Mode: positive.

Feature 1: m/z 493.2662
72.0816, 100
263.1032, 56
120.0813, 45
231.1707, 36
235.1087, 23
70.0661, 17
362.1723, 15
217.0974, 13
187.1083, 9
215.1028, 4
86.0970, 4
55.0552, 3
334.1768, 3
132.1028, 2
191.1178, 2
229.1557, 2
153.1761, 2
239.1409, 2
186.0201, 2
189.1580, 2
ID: Ion C24H37N4O7+, likely [M+H]+ of C24H36N4O7; structure open. Confidence 0.98. Retention 564 s.
Peaks:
- 70.0661 C4H8N+
- 72.0816 C4H10N+
- 86.0970 C5H12N+
- 120.0813 C8H10N+
- 187.1083 C8H15N2O3+
- 215.1028 C9H15N2O4+
- 217.0974 C12H13N2O2+
- 231.1707 C11H23N2O3+
- 235.1087 C12H15N2O3+
- 263.1032 C13H15N2O4+
- 362.1723 C18H24N3O5+

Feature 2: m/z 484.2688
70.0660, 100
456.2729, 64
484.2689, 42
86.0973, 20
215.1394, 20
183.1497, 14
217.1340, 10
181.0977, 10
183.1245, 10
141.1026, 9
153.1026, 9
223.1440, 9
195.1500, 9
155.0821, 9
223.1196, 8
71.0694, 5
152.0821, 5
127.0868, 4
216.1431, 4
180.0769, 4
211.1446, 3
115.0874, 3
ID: Ion C24H34N7O4+, likely [M+H]+ of C24H33N7O4; structure open. Confidence 0.96. Retention 565 s.
Peaks:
- 70.0660 C4H8N+
- 86.0973 C5H12N+
- 127.0868 C6H11N2O+
- 141.1026 C7H13N2O+
- 152.0821 C7H10N3O+
- 153.1026 C8H13N2O+
- 155.0821 C7H11N2O2+
- 181.0977 C9H13N2O2+
- 183.1245 C8H15N4O+
- 183.1497 C10H19N2O+
- 195.1500 C11H19N2O+
- 215.1394 C10H19N2O3+
- 217.1340 C13H17N2O+
- 223.1196 C10H15N4O2+
- 456.2729 C23H34N7O3+ (CO lost)
- 484.2689 C24H34N7O4+ precursor

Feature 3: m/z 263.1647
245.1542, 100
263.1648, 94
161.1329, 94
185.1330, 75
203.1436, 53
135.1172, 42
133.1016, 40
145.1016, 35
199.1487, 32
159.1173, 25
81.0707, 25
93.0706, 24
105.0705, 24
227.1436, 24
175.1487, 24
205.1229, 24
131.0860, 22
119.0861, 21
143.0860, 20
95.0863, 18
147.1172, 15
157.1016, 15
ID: Level 4: C16H23O3+. Retention 567 s.
Peaks:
- 81.0707 C6H9+
- 93.0706 C7H9+
- 95.0863 C7H11+
- 105.0705 C8H9+
- 119.0861 C9H11+
- 131.0860 C10H11+
- 133.1016 C10H13+
- 135.1172 C10H15+
- 143.0860 C11H11+
- 145.1016 C11H13+
- 147.1172 C11H15+
- 157.1016 C12H13+
- 159.1173 C12H15+
- 161.1329 C12H17+
- 175.1487 C13H19+ (C3H4O3 lost)
- 185.1330 C14H17+ (C2H6O3 lost)
- 199.1487 C15H19+ (CH2O2 + H2O lost)
- 203.1436 C14H19O+ (C2H4O2 lost)
- 205.1229 C13H17O2+ (C3H6O lost)
- 227.1436 C16H19O+ (2 H2O lost)
- 245.1542 C16H21O2+ (H2O lost)
- 263.1648 C16H23O3+ precursor

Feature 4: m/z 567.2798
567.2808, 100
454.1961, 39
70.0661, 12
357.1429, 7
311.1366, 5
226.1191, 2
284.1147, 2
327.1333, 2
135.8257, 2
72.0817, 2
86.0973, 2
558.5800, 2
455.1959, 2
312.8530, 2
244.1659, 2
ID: Ion formula C28H40N4NaO7+; adduct and structure open. Another ion of the same compound would help confirm this. Confidence 0.94. Retention 569 s.
Peaks:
- 70.0661 C4H8N+
- 72.0817 C4H10N+
- 86.0973 C5H12N+
- 226.1191 C10H16N3O3+
- 244.1659 C11H22N3O3+
- 284.1147 C13H18NO6+
- 311.1366 C13H19N4O5+
- 327.1333 C16H20N2NaO4+
- 454.1961 C22H29N3NaO6+
- 567.2808 C28H40N4NaO7+ precursor

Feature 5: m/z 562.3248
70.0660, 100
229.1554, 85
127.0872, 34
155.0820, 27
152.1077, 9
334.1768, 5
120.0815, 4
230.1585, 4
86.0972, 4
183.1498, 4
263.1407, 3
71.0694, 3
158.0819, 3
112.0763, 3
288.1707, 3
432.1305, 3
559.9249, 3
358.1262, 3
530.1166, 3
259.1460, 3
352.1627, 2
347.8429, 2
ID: Ion C28H44N5O7+, likely [M+H]+ of C28H43N5O7; structure open. Confidence 0.91. Retention 570 s.
Peaks:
- 70.0660 C4H8N+
- 86.0972 C5H12N+
- 120.0815 C8H10N+
- 127.0872 C6H11N2O+
- 152.1077 C9H14NO+
- 155.0820 C7H11N2O2+
- 229.1554 C11H21N2O3+
- 334.1768 C17H24N3O4+

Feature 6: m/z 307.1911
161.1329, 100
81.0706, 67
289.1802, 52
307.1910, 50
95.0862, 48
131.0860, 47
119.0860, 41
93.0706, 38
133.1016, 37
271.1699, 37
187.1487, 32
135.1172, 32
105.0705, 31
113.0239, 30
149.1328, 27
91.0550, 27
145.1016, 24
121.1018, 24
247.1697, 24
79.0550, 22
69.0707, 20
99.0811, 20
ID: Ion formula C18H27O4+; adduct and structure open. Confidence 0.99. Retention 571 s.
Peaks:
- 69.0707 C5H9+
- 79.0550 C6H7+
- 81.0706 C6H9+
- 91.0550 C7H7+
- 93.0706 C7H9+
- 95.0862 C7H11+
- 99.0811 C6H11O+
- 105.0705 C8H9+
- 113.0239 C5H5O3+
- 119.0860 C9H11+
- 121.1018 C9H13+
- 131.0860 C10H11+
- 133.1016 C10H13+
- 135.1172 C10H15+
- 145.1016 C11H13+
- 149.1328 C11H17+
- 161.1329 C12H17+
- 187.1487 C14H19+
- 247.1697 C16H23O2+ (C2H4O2 lost)
- 271.1699 C18H23O2+ (2 H2O lost)
- 289.1802 C18H25O3+ (H2O lost)
- 307.1910 C18H27O4+ precursor

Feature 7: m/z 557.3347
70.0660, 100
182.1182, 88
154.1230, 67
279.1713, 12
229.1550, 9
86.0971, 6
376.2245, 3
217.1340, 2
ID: Ion formula C30H45N4O6+; adduct and structure open. Confidence 0.98. Retention 572 s.
Peaks:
- 70.0660 C4H8N+
- 86.0971 C5H12N+
- 154.1230 C9H16NO+
- 182.1182 C10H16NO2+
- 229.1550 C11H21N2O3+
- 279.1713 C15H23N2O3+

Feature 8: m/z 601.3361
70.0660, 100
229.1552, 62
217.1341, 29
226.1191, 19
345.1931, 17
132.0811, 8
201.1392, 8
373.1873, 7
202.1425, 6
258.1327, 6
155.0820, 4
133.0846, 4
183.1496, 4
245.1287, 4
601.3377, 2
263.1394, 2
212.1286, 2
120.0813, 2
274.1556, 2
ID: Ion C30H45N6O7+, likely [M+H]+ of C30H44N6O7; structure open. Confidence 0.98. Retention 574 s.
Peaks:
- 70.0660 C4H8N+
- 132.0811 C9H10N+
- 155.0820 C7H11N2O2+
- 183.1496 C10H19N2O+
- 201.1392 C13H17N2+
- 217.1341 C13H17N2O+
- 226.1191 C10H16N3O3+
- 229.1552 C11H21N2O3+
- 373.1873 C19H25N4O4+
- 601.3377 C30H45N6O7+ precursor

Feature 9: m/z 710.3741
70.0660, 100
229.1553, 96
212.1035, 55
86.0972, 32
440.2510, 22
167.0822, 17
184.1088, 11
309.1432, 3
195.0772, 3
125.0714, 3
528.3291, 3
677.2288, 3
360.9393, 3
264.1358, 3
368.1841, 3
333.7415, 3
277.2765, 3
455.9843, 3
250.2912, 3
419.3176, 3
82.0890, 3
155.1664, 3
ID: Ion C32H52N7O11+, likely [M+H]+ of C32H51N7O11; structure open. Confidence 0.97. Retention 575 s.
Peaks:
- 70.0660 C4H8N+
- 86.0972 C5H12N+
- 167.0822 C8H11N2O2+
- 184.1088 C8H14N3O2+
- 212.1035 C9H14N3O3+
- 229.1553 C11H21N2O3+

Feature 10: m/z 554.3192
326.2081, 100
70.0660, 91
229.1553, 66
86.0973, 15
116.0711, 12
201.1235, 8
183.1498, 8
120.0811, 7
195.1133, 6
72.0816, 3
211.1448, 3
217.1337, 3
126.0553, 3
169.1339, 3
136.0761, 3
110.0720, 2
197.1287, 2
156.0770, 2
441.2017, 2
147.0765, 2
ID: Ion C26H44N5O8+, likely [M+H]+ of C26H43N5O8; structure open. Likely class: Polypeptides. Confidence 0.97. Retention 576 s.
Peaks:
- 70.0660 C4H8N+
- 86.0973 C5H12N+
- 116.0711 C5H10NO2+
- 120.0811 C8H10N+
- 183.1498 C10H19N2O+
- 195.1133 C10H15N2O2+
- 201.1235 C9H17N2O3+
- 229.1553 C11H21N2O3+
- 326.2081 C16H28N3O4+
Candidates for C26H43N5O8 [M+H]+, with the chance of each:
- CCC(C)C(NC(=O)C1CCCN1C(=O)C1CCCN1C(=O)C(NC(=O)C(N)CC(=O)O)C(C)CC)C(=O)O (in silico) 0.11
- not listed 0.89

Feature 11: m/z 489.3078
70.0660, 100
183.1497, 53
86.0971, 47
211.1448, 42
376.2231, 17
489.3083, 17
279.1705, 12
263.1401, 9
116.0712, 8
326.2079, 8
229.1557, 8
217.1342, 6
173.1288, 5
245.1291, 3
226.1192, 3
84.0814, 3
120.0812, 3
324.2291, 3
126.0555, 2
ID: Ion C26H41N4O5+, likely [M+H]+ of C26H40N4O5; structure open. Confidence 0.96. Retention 583 s.
Peaks:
- 70.0660 C4H8N+
- 86.0971 C5H12N+
- 116.0712 C5H10NO2+
- 173.1288 C8H17N2O2+
- 183.1497 C10H19N2O+
- 211.1448 C11H19N2O2+
- 217.1342 C13H17N2O+
- 229.1557 C11H21N2O3+
- 263.1401 C14H19N2O3+
- 279.1705 C15H23N2O3+
- 326.2079 C16H28N3O4+
- 489.3083 C26H41N4O5+ precursor
Candidates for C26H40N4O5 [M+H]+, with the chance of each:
- CCC(C)C(NC(=O)C(NC(=O)C1CCCN1C(=O)C(N)Cc1ccccc1)C(C)CC)C(=O)O (in silico) 0.08
- CCC(C)C(NC(=O)C1CCCN1C(=O)C(N)Cc1ccccc1)C(=O)NC(CC(C)C)C(=O)O (in silico) 0.04
- CCC(C)C(NC(=O)C(CC(C)C)NC(=O)C1CCCN1C(=O)C(N)Cc1ccccc1)C(=O)O (in silico) 0.03
- not listed 0.85

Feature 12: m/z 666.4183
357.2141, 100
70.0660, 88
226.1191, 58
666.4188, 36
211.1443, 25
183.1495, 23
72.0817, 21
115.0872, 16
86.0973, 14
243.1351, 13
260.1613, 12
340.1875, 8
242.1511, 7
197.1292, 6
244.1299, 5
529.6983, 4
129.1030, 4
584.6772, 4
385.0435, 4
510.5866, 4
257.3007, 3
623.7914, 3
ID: Ion C32H56N7O8+, likely [M+H]+ of C32H55N7O8; structure open. Confidence 0.98. Retention 584 s.
Peaks:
- 70.0660 C4H8N+
- 72.0817 C4H10N+
- 86.0973 C5H12N+
- 115.0872 C5H11N2O+
- 183.1495 C10H19N2O+
- 197.1292 C10H17N2O2+
- 211.1443 C11H19N2O2+
- 226.1191 C10H16N3O3+
- 242.1511 C11H20N3O3+
- 243.1351 C11H19N2O4+
- 244.1299 C10H18N3O4+
- 260.1613 C11H22N3O4+
- 340.1875 C16H26N3O5+
- 357.2141 C16H29N4O5+
- 666.4188 C32H56N7O8+ precursor

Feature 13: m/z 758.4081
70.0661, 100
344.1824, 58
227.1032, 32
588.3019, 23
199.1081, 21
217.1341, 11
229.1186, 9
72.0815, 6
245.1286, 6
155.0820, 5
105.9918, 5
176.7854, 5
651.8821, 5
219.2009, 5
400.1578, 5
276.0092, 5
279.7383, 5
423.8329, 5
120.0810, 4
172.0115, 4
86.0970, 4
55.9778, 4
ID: Ion C37H56N7O10+, likely [M+H]+ of C37H55N7O10; structure open. Confidence 0.95. Retention 584 s.
Peaks:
- 70.0661 C4H8N+
- 72.0815 C4H10N+
- 86.0970 C5H12N+
- 120.0810 C8H10N+
- 155.0820 C7H11N2O2+
- 199.1081 C9H15N2O3+
- 217.1341 C13H17N2O+
- 227.1032 C10H15N2O4+
- 229.1186 C10H17N2O4+
- 245.1286 C14H17N2O2+
- 344.1824 C15H26N3O6+
- 588.3019 C24H42N7O10+
Candidates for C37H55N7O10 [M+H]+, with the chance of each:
- CC(NC(=O)C(N)C(C)C)C(=O)N1CCCC1C(=O)NC(Cc1ccccc1)C(=O)N1CCCC1C(=O)NC(CCC(=O)O)C(=O)NC(C(=O)O)C(C)C (in silico) 0.19
- not listed 0.81

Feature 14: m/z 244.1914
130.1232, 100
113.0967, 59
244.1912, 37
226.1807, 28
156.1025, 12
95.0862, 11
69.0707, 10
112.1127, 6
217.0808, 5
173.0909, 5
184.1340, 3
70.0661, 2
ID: Ion C13H26NO3+, likely [M+H]+ of C13H25NO3; structure open. Confidence 0.98. Retention 589 s.
Peaks:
- 69.0707 C5H9+
- 95.0862 C7H11+
- 112.1127 C7H14N+
- 113.0967 C7H13O+
- 130.1232 C7H16NO+
- 156.1025 C8H14NO2+ (C5H12O lost)
- 226.1807 C13H24NO2+ (H2O lost)
- 244.1912 C13H26NO3+ precursor
Candidates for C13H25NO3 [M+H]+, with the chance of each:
- 6-hydroxy-N-(6-oxoheptyl)hexanamide, CC(=O)CCCCCNC(=O)CCCCCO 0.50
- not listed 0.50

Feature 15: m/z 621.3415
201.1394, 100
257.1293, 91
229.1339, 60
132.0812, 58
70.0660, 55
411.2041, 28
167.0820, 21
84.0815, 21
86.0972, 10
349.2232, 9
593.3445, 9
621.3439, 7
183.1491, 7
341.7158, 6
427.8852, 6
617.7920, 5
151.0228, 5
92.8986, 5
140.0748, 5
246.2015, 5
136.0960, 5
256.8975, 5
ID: Ion C33H45N6O6+, likely [M+H]+ of C33H44N6O6; structure open. Likely class: Carboxylic acids and derivatives. Confidence 0.96. Retention 592 s.
Peaks:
- 70.0660 C4H8N+
- 84.0815 C5H10N+
- 86.0972 C5H12N+
- 132.0812 C9H10N+
- 167.0820 C8H11N2O2+
- 183.1491 C10H19N2O+
- 201.1394 C13H17N2+
- 229.1339 C14H17N2O+
- 257.1293 C15H17N2O2+
- 411.2041 C22H27N4O4+
- 621.3439 C33H45N6O6+ precursor

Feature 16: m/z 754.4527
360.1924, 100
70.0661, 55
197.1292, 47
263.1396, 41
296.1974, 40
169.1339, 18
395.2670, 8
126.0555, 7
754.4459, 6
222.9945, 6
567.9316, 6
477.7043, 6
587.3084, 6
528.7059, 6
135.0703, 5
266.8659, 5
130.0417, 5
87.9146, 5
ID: Ion C39H60N7O8+, likely [M+H]+ of C39H59N7O8; structure open. Likely class: Polypeptides. Confidence 0.97. Retention 593 s.
Peaks:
- 70.0661 C4H8N+
- 126.0555 C6H8NO2+
- 169.1339 C9H17N2O+
- 197.1292 C10H17N2O2+
- 263.1396 C14H19N2O3+
- 296.1974 C15H26N3O3+
- 360.1924 C19H26N3O4+
- 395.2670 C20H35N4O4+
- 754.4459 C39H60N7O8+ precursor
Candidates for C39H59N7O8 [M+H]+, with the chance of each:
- CC(C)C(NC(=O)C1CCCN1)C(=O)NC(C(=O)NC(C(=O)N1CCCC1C(=O)N1CCCC1C(=O)NC(Cc1ccccc1)C(=O)O)C(C)C)C(C)C (in silico) 0.08
- CC(C)C(N)C(=O)N1CCCC1C(=O)NC(C(=O)NC(C(=O)N1CCCC1C(=O)N1CCCC1C(=O)NC(Cc1ccccc1)C(=O)O)C(C)C)C(C)C (in silico) 0.04
- not listed 0.88

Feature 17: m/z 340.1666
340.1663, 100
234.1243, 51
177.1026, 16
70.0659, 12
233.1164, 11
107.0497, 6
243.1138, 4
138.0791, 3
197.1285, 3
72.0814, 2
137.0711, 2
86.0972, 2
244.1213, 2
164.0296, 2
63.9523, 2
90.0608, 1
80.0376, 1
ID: Level 4: C19H21N3O3 | [M+H]+. Retention 594 s.
Peaks:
- 70.0659 C4H8N+
- 72.0814 C4H10N+
- 107.0497 C7H7O+
- 177.1026 C10H13N2O+
- 197.1285 C10H17N2O2+
- 233.1164 C12H15N3O2+•
- 234.1243 C12H16N3O2+
- 243.1138 C14H15N2O2+ (C5H7NO lost)
- 340.1663 C19H22N3O3+ precursor

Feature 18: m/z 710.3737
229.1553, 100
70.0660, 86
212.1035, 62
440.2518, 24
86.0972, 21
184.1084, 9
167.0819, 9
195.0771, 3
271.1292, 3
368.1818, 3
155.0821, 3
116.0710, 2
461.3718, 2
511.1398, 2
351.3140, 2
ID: Ion C32H52N7O11+, likely [M+H]+ of C32H51N7O11; structure open. Likely class: Peptidomimetics. Confidence 0.98. Retention 596 s.
Peaks:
- 70.0660 C4H8N+
- 86.0972 C5H12N+
- 167.0819 C8H11N2O2+
- 184.1084 C8H14N3O2+
- 212.1035 C9H14N3O3+
- 229.1553 C11H21N2O3+

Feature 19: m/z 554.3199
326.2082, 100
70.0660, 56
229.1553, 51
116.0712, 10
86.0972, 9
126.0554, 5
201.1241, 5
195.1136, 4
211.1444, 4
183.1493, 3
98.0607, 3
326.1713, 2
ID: Ion C26H44N5O8+, likely [M+H]+ of C26H43N5O8; structure open. Confidence 0.98. Retention 597 s.
Peaks:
- 70.0660 C4H8N+
- 86.0972 C5H12N+
- 116.0712 C5H10NO2+
- 126.0554 C6H8NO2+
- 201.1241 C9H17N2O3+
- 229.1553 C11H21N2O3+
- 326.2082 C16H28N3O4+
Candidates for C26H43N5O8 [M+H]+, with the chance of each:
- CCC(C)C(NC(=O)C1CCCN1C(=O)C1CCCN1C(=O)C(NC(=O)C(N)CC(=O)O)C(C)CC)C(=O)O (in silico) 0.11
- not listed 0.89

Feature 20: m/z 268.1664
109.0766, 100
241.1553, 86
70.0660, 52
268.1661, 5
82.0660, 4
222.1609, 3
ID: Ion C13H22N3O3+, likely [M+H]+ of C13H21N3O3; structure open. Confidence 0.99. Retention 598 s.
Peaks:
- 70.0660 C4H8N+
- 82.0660 C5H8N+
- 109.0766 C6H9N2+
- 241.1553 C12H21N2O3+ (HCN lost)
- 268.1661 C13H22N3O3+ precursor
Candidates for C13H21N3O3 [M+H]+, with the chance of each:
- CC(C)CC(NC(=O)C1CCCN1CC#N)C(=O)O (in silico) 0.13
- not listed 0.87

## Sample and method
Organism: Bacillus amyloliquefaciens
MS platform: Q Exactive
Preparation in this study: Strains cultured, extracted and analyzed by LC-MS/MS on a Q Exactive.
Strain: GZYCT-4
Data set: Tiny Earth JGI strains Batch 1
Tags: Tiny Earth, JGI, Antibiotic Discovery
